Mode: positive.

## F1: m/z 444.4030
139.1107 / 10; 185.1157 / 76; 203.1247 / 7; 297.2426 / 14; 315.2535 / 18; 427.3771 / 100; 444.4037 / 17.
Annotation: C26H54NO4+; most likely C26H50O4 as [M+NH4]+. No structure assigned. Class: Fatty Acyls. Confidence 1.00. RT = 343 s.
Peak assignments: 139.1107: C9H15O+; 185.1157: C10H17O3+; 315.2535: C18H35O4+; 427.3771: C26H51O4+ (loss of NH3); 444.4037: C26H54NO4+ precursor
Possible structures for C26H50O4 [M+NH4]+ (probability): Dioctyl sebacate, CCCCCCCCOC(=O)CCCCCCCCC(=O)OCCCCCCCC: 30%; bis (2ethylhexyl) sebacate, CCCCC(CC)COC(=O)CCCCCCCCC(=O)OCC(CC)CCCC: 9%; bis(6-methylheptyl) decanedioate, CC(C)CCCCCOC(=O)CCCCCCCCC(=O)OCCCCCC(C)C: 7%; other: 54%

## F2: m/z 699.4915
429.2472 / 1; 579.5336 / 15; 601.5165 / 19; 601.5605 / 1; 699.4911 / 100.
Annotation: C37H73NaO8P+; most likely C37H73O8P as [M+Na]+. No structure assigned. Confidence 0.99. RT = 481 s.
Peak assignments: 579.5336: C35H72NaO4+; 601.5165: C37H70NaO4+ (loss of H3PO4); 699.4911: C37H73NaO8P+ precursor

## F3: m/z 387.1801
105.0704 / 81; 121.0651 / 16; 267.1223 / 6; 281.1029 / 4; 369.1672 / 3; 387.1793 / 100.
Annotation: Composition C22H27O6+; not identified further. Confidence 0.99. RT = 39 s.
Peak assignments: 105.0704: C8H9+; 121.0651: C8H9O+; 267.1223: C14H19O5+; 281.1029: C14H17O6+; 369.1672: C22H25O5+ (loss of H2O); 387.1793: C22H27O6+ precursor

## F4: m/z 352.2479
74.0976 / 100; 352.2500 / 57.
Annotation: Composition C20H34NO4+; not identified further. Confidence 0.95. RT = 496 s.
Peak assignments: 74.0976: C4H12N+; 352.2500: C20H34NO4+ precursor

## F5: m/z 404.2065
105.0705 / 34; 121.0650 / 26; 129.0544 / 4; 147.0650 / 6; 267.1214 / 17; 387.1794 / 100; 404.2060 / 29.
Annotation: C22H30NO6+; most likely C22H26O6 as [M+NH4]+. No structure assigned. Confidence 0.99. RT = 39 s.
Peak assignments: 105.0705: C8H9+; 121.0650: C8H9O+; 129.0544: C6H9O3+; 147.0650: C6H11O4+; 267.1214: C14H19O5+; 387.1794: C22H27O6+ (loss of NH3); 404.2060: C22H30NO6+ precursor
Possible structures for C22H26O6 [M+NH4]+ (probability): Cc1ccc(C2OC3COC(c4ccc(C)cc4)OC3C(C(O)CO)O2)cc1: 47%; Cc1cccc(C2OC3COC(c4cccc(C)c4)OC3C(C(O)CO)O2)c1: 6%; Cc1ccccc1C1OC2COC(c3ccccc3C)OC2C(C(O)CO)O1: 5%; Cc1ccc(C2OCC(C3OC(c4ccc(C)cc4)OC3C(O)CO)O2)cc1: 4%; other: 38%

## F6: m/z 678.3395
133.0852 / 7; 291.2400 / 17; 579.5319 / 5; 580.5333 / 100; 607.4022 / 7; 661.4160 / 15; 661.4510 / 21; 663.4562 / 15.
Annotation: No annotation. RT = 454 s

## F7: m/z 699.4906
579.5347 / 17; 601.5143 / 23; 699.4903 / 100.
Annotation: C37H73NaO8P+; most likely C37H73O8P as [M+Na]+. No structure assigned. Confidence 0.99. RT = 454 s.
Peak assignments: 579.5347: C35H72NaO4+; 601.5143: C37H70NaO4+ (loss of H3PO4); 699.4903: C37H73NaO8P+ precursor

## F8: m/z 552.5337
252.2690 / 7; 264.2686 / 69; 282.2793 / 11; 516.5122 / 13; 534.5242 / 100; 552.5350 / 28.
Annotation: Level 3: Cer 18:1;O2/17:0 | C35H69NO3 | [M+H]+. Double-bond positions are not determined. RT = 422 s.
Peak assignments: 252.2690: C17H34N+; 264.2686: C18H34N+; 282.2793: C18H36NO+; 516.5122: C35H66NO+ (loss of 2 H2O); 534.5242: C35H68NO2+ (loss of H2O); 552.5350: C35H70NO3+ precursor

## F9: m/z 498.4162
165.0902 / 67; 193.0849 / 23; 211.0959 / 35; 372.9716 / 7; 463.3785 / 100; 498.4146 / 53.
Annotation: C29H56NO5+; most likely C29H52O5 as [M+NH4]+. No structure assigned. Confidence 0.98. RT = 338 s.
Peak assignments: 165.0902: C10H13O2+; 193.0849: C11H13O3+; 211.0959: C11H15O4+; 463.3785: C29H51O4+ (loss of H2O + NH3); 498.4146: C29H56NO5+ precursor

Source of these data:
Sample metadata: run type: standard; method: positive mode; material: lipid standards
Title: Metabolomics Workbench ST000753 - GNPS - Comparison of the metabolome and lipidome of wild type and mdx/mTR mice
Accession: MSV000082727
